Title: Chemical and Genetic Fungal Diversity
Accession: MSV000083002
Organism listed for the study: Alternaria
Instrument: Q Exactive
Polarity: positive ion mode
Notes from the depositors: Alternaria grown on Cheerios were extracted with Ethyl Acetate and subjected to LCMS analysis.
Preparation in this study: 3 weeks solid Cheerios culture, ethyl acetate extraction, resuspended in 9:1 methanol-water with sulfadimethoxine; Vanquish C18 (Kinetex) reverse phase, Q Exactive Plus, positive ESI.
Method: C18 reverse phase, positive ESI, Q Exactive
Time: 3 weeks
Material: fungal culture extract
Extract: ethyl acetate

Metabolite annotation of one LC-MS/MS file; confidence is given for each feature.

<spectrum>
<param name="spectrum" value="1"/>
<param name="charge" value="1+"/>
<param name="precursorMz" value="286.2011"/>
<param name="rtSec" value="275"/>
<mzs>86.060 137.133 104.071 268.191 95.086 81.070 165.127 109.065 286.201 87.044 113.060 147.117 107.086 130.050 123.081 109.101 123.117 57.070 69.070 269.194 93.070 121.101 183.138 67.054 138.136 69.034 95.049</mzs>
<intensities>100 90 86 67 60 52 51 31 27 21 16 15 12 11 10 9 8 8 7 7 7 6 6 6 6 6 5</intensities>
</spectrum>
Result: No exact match. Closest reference: 3-hydroxynonanoyl GABA, CCCCCCC(O)CC(=O)NCCCC(=O)O ([M+H]+ 260.1856), shifted by +26.0157 (+C2H2). Likely C15H27NO4, observed as [M+H]+. The scaffold is a hypothesis.
Annotated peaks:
67.054 = C5H7+
69.034 = C4H5O+
69.070 = C5H9+
81.070 = C6H9+
86.060 = C4H8NO+
87.044 = C4H7O2+ (loss of C11H21NO2)
93.070 = C7H9+ (loss of C8H19NO4)
95.049 = C6H7O+ (loss of C9H21NO3)
95.086 = C7H11+ (loss of C8H17NO4)
104.071 = C4H10NO2+ (loss of C11H18O2)
107.086 = C8H11+ (loss of C7H17NO4)
113.060 = C6H9O2+ (loss of C9H19NO2)
121.101 = C9H13+ (loss of C6H15NO4)
123.081 = C8H11O+ (loss of C7H17NO3)
123.117 = C9H15+ (loss of C6H13NO4)
130.050 = C5H8NO3+ (loss of C10H20O)
137.133 = C10H17+ (loss of C5H11NO4)
147.117 = C11H15+ (loss of C4H13NO4)
165.127 = C11H17O+ (loss of C4H11NO3)
268.191 = C15H26NO3+ (loss of H2O)
286.201 = C15H28NO4+ (precursor)

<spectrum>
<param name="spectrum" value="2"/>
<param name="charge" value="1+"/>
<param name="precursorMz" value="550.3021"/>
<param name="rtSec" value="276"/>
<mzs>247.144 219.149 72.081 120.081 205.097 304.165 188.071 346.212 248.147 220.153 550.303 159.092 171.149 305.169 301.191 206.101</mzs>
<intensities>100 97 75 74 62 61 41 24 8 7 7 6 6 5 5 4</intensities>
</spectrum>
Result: Ion C30H40N5O5+, likely [M+H]+ of C30H39N5O5; structure open. Likely class: Polypeptides. Confidence 1.00.
Annotated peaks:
72.081 = C4H10N+
120.081 = C8H10N+
159.092 = C10H11N2+
171.149 = C9H19N2O+
188.071 = C11H10NO2+
205.097 = C11H13N2O2+
219.149 = C13H19N2O+
247.144 = C14H19N2O2+
301.191 = C18H25N2O2+
304.165 = C16H22N3O3+
346.212 = C19H28N3O3+
550.303 = C30H40N5O5+ (precursor)
Structure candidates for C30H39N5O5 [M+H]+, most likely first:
CC(C)C(NC(=O)C(N)Cc1ccccc1)C(=O)NC(C(=O)NC(Cc1c[nH]c2ccccc12)C(=O)O)C(C)C (in silico), p=16%
something else, p=84%

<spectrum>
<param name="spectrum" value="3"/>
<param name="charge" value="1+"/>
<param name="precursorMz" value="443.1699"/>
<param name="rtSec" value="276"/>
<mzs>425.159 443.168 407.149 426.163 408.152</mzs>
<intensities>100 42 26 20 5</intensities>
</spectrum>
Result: Ion C24H27O8+, likely [M+H]+ of C24H26O8; structure open. Confidence 0.77.
Annotated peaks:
407.149 = C24H23O6+ (loss of 2 H2O)
425.159 = C24H25O7+ (loss of H2O)
443.168 = C24H27O8+ (precursor)

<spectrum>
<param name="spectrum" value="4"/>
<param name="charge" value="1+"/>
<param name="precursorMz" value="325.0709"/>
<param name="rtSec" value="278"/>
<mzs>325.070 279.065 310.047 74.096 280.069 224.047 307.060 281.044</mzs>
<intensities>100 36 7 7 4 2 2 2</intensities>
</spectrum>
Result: Ion C18H13O6+, likely [M+H]+ of C18H12O6; structure open. Confidence 0.97.
Annotated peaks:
279.065 = C17H11O4+ (loss of CH2O2)
281.044 = C16H9O5+ (loss of C2H4O)
307.060 = C18H11O5+ (loss of H2O)
310.047 = C17H10O6+•
325.070 = C18H13O6+ (precursor)
Structure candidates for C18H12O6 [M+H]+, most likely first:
Fluostatin C, CC12OC1C(O)c1c(cc(O)c3c1C(=O)c1cccc(O)c1-3)C2=O, p=30%
Sterigmatocystin, COc1cc2c(c3oc4cccc(O)c4c(=O)c13)C1C=COC1O2, p=9%
something else, p=61%

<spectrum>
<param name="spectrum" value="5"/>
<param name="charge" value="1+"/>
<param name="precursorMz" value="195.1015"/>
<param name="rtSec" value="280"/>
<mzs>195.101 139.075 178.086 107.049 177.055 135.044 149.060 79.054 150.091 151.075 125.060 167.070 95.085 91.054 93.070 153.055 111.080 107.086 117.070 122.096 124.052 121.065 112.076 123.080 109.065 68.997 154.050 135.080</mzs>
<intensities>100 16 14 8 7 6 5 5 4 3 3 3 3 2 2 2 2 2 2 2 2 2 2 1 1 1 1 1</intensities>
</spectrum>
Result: Composition C11H15O3+; not identified further. Confidence 1.00.
Annotated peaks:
68.997 = C3HO2+ (loss of C8H14O)
79.054 = C6H7+ (loss of C5H8O3)
91.054 = C7H7+ (loss of C4H8O3)
93.070 = C7H9+ (loss of C4H6O3)
95.085 = C7H11+ (loss of C4H4O3)
107.049 = C7H7O+ (loss of C4H8O2)
107.086 = C8H11+ (loss of C3H4O3)
109.065 = C7H9O+ (loss of C4H6O2)
111.080 = C7H11O+ (loss of C4H4O2)
117.070 = C9H9+ (loss of C2H6O3)
121.065 = C8H9O+ (loss of C3H6O2)
123.080 = C8H11O+ (loss of C3H4O2)
124.052 = C7H8O2+•
125.060 = C7H9O2+ (loss of C4H6O)
135.044 = C8H7O2+ (loss of C3H8O)
135.080 = C9H11O+ (loss of C2H4O2)
139.075 = C8H11O2+ (loss of C3H4O)
149.060 = C9H9O2+ (loss of C2H6O)
151.075 = C9H11O2+ (loss of C2H4O)
153.055 = C8H9O3+ (loss of C3H6)
167.070 = C9H11O3+ (loss of C2H4)
195.101 = C11H15O3+ (precursor)
Structure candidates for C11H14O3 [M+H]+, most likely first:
Methoxyeugenol, C=CCc1cc(OC)c(O)c(OC)c1, p=11%
something else, p=89%
